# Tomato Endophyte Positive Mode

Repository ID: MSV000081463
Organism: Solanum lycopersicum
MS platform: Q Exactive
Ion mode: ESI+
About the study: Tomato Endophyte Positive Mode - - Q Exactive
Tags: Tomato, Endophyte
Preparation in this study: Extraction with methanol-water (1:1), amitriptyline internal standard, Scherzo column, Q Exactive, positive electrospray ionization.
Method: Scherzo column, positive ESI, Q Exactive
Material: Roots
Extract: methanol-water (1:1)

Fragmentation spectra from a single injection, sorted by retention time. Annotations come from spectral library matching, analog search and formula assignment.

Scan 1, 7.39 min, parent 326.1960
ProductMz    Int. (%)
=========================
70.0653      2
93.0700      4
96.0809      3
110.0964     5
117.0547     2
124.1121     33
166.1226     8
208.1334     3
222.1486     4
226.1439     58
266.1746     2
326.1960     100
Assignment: Ion formula C17H28NO5+; adduct and structure open. Likely class: Tropane alkaloids.
Peak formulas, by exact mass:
- 93.0700 C7H9+
- 96.0809 C6H10N+
- 110.0964 C7H12N+
- 124.1121 C8H14N+
- 166.1226 C10H16NO+ (C7H12O4 lost)
- 208.1334 C12H18NO2+ (C5H10O3 lost)
- 222.1486 C13H20NO2+ (C4H8O3 lost)
- 226.1439 C12H20NO3+ (C5H8O2 lost)
- 266.1746 C15H24NO3+ (C2H4O2 lost)
- 326.1960 C17H28NO5+ (precursor)

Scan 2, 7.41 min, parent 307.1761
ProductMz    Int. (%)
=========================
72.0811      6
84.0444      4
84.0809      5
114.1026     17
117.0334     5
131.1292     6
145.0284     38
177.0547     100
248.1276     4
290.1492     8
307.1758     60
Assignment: [M+H]+, C15H22N4O3, COc1cc(C=CC(=O)NCCCCN=C(N)N)ccc1O, Feruloyl agmatine [level 2]. Belongs to Cinnamic acids and derivatives.
Peak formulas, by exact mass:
- 72.0811 C4H10N+
- 114.1026 C5H12N3+ from *CCCCN=C(N)N
- 131.1292 C5H15N4+ from *NCCCCN=C(N)N
- 145.0284 C9H5O2+ (C6H18N4O lost)
- 177.0547 C10H9O3+ feruloyl acylium
- 307.1758 C15H23N4O3+ (precursor)

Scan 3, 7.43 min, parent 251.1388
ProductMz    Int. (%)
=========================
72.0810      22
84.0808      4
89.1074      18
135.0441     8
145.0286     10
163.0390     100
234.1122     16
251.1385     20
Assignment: Neutral formula C13H18N2O3 ([M+H]+); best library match Caffeoyl putrescin, SMILES NCCCCNC(=O)C=Cc1ccc(O)c(O)c1. Class: Phenylpropanoids and polyketides / Cinnamic acids and derivatives.
Peak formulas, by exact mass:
- 72.0810 C4H10N+ from *CCCCN
- 89.1074 C4H13N2+ from *NCCCCN
- 135.0441 C8H7O2+ from *C=Cc1ccc(O)c(O)c1
- 163.0390 C9H7O3+ caffeoyl acylium
- 234.1122 C13H16NO3+ (NH3 lost)
- 251.1385 C13H19N2O3+ (precursor)

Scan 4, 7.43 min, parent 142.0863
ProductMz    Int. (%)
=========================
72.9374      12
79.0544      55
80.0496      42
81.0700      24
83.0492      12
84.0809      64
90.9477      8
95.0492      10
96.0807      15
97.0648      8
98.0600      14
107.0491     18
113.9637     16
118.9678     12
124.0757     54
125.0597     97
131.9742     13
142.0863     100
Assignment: Ion formula probably C7H12NO2+.
Peak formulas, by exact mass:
- 79.0544 C6H7+ (CH5NO2 lost)
- 80.0496 C5H6N+ (C2H6O2 lost)
- 81.0700 C6H9+ (CH3NO2 lost)
- 83.0492 C5H7O+ (C2H5NO lost)
- 84.0809 C5H10N+ (C2H2O2 lost)
- 95.0492 C6H7O+ (CH5NO lost)
- 96.0807 C6H10N+ (CH2O2 lost)
- 97.0648 C6H9O+ (CH3NO lost)
- 98.0600 C5H8NO+ (C2H4O lost)
- 107.0491 C7H7O+ (H2O + NH3 lost)
- 124.0757 C7H10NO+ (H2O lost)
- 125.0597 C7H9O2+ (NH3 lost)
- 142.0863 C7H12NO2+ (precursor)

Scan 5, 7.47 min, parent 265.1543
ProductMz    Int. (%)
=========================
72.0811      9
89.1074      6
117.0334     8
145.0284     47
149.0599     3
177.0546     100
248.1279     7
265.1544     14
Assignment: Feruloylputrescine, C14H20N2O3, [M+H]+, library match (level 2). SMILES COc1cc(C=CC(=O)NCCCCN)ccc1O. Class: Cinnamic acids and derivatives.
Peak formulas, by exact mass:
- 72.0811 C4H10N+ from *CCCCN
- 89.1074 C4H13N2+ from *NCCCCN
- 117.0334 C8H5O+ (C6H16N2O2 lost)
- 145.0284 C9H5O2+ (C5H16N2O lost)
- 149.0599 C9H9O2+ from *C=Cc1ccc(O)c(OC)c1
- 177.0546 C10H9O3+ feruloyl acylium
- 248.1279 C14H18NO3+ (NH3 lost)
- 265.1544 C14H21N2O3+ (precursor)

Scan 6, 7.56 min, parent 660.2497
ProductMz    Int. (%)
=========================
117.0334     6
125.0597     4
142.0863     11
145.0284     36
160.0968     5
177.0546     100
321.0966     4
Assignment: Ion formula probably C29H42NO16+.
Peak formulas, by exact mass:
- 117.0334 C8H5O+
- 125.0597 C7H9O2+
- 142.0863 C7H12NO2+
- 145.0284 C9H5O2+
- 160.0968 C7H14NO3+
- 177.0546 C10H9O3+
- 321.0966 C16H17O7+

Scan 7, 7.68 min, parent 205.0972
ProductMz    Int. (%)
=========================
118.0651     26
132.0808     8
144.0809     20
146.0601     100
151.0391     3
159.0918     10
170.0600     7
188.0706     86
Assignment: Putatively Tryptophan (C11H12N2O2, [M+H]+): c1cccc2c(CC(N)C(=O)O)c[nH]c12. Class: Indoles and derivatives.
Peak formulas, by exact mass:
- 118.0651 C8H8N+ from *c1c[nH]c2ccccc12
- 132.0808 C9H10N+ from *Cc1c[nH]c2ccccc12
- 144.0809 C10H10N+ (CH3NO2 lost)
- 146.0601 C9H8NO+ (C2H5NO lost)
- 159.0918 C10H11N2+ tryptophan immonium
- 170.0600 C11H8NO+ (H2O + NH3 lost)
- 188.0706 C11H10NO2+ (NH3 lost)

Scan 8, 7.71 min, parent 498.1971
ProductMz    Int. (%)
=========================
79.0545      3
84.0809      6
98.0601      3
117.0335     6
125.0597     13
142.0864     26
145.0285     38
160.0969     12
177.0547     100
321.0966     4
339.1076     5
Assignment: Ion formula C23H32NO11+; adduct and structure open. Likely class: Cinnamic acids and derivatives.
Peak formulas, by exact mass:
- 84.0809 C5H10N+
- 117.0335 C8H5O+
- 125.0597 C7H9O2+
- 142.0864 C7H12NO2+
- 145.0285 C9H5O2+
- 160.0969 C7H14NO3+
- 177.0547 C10H9O3+
- 339.1076 C16H19O8+ (C7H13NO3 lost)

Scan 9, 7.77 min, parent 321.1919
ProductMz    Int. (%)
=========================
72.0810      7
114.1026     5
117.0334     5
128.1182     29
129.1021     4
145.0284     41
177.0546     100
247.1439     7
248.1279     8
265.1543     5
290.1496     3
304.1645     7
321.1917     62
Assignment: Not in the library, but it fragments like Feruloyl agmatine (COc1cc(C=CC(=O)NCCCCN=C(N)N)ccc1O) offset by +14.0157 = +CH2. So [M+H]+ of C16H24N4O3. The link is tentative.
Peak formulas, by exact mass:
- 114.1026 C5H12N3+
- 117.0334 C8H5O+
- 128.1182 C6H14N3+ (C10H11NO3 lost)
- 129.1021 C6H13N2O+ (C10H12N2O2 lost)
- 145.0284 C9H5O2+ (C7H20N4O lost)
- 177.0546 C10H9O3+ (C6H16N4 lost)
- 247.1439 C14H19N2O2+ (C2H6N2O lost)
- 248.1279 C14H18NO3+ (C2H7N3 lost)
- 290.1496 C15H20N3O3+ (CH5N lost)
- 304.1645 C16H22N3O3+ (NH3 lost)
- 321.1917 C16H25N4O3+ (precursor)

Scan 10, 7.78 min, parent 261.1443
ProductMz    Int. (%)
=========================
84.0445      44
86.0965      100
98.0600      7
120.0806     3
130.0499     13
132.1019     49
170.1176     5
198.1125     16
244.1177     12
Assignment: Level 2: gamma-Glutamylleucine | C11H20N2O5 | [M+H]+ | CC(C)CC(NC(=O)CCC(N)C(=O)O)C(=O)O A positional isomer or stereoisomer could give the same spectrum. Class: Organic acids and derivatives > Carboxylic acids and derivatives.
Peak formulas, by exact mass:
- 84.0445 C4H6NO+ (C7H15NO4 lost)
- 86.0965 C5H12N+ (C6H9NO5 lost)
- 130.0499 C5H8NO3+ (C6H13NO2 lost)
- 132.1019 C6H14NO2+ (C5H7NO3 lost)
- 170.1176 C9H16NO2+ (C2H5NO3 lost)
- 198.1125 C10H16NO3+ (CH5NO2 lost)
- 244.1177 C11H18NO5+ (NH3 lost)

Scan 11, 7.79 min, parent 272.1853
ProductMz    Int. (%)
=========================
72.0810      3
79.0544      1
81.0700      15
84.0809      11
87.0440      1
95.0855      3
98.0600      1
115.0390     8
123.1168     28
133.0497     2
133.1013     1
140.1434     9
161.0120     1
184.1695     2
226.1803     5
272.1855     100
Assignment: Ion C14H26NO4+, likely [M+H]+ of C14H25NO4; structure open.
Possible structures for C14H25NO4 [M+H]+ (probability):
- CC1(C)CC(OC(=O)CCCC(=O)O)CC(C)(C)N1 44%
- COC(=O)CCC(=O)OC1CC(C)(C)NC(C)(C)C1 19%
- CC(CC(=O)OC1CC(C)(C)NC(C)(C)C1)C(=O)O 5%
- none of these 32%
Peak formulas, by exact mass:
- 72.0810 C4H10N+
- 81.0700 C6H9+ (C8H17NO4 lost)
- 84.0809 C5H10N+ (C9H16O4 lost)
- 87.0440 C4H7O2+ (C10H19NO2 lost)
- 95.0855 C7H11+ (C7H15NO4 lost)
- 115.0390 C5H7O3+ (C9H19NO lost)
- 123.1168 C9H15+ (C5H11NO4 lost)
- 133.0497 C5H9O4+ (C9H17N lost)
- 140.1434 C9H18N+ (C5H8O4 lost)
- 184.1695 C11H22NO+ (C3H4O3 lost)
- 226.1803 C13H24NO2+ (CH2O2 lost)
- 272.1855 C14H26NO4+ (precursor)

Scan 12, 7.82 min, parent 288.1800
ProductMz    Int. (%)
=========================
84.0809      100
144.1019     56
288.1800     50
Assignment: Ion formula probably C14H26NO5+.
Peak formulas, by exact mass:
- 84.0809 C5H10N+
- 144.1019 C7H14NO2+ (C7H12O3 lost)
- 288.1800 C14H26NO5+ (precursor)
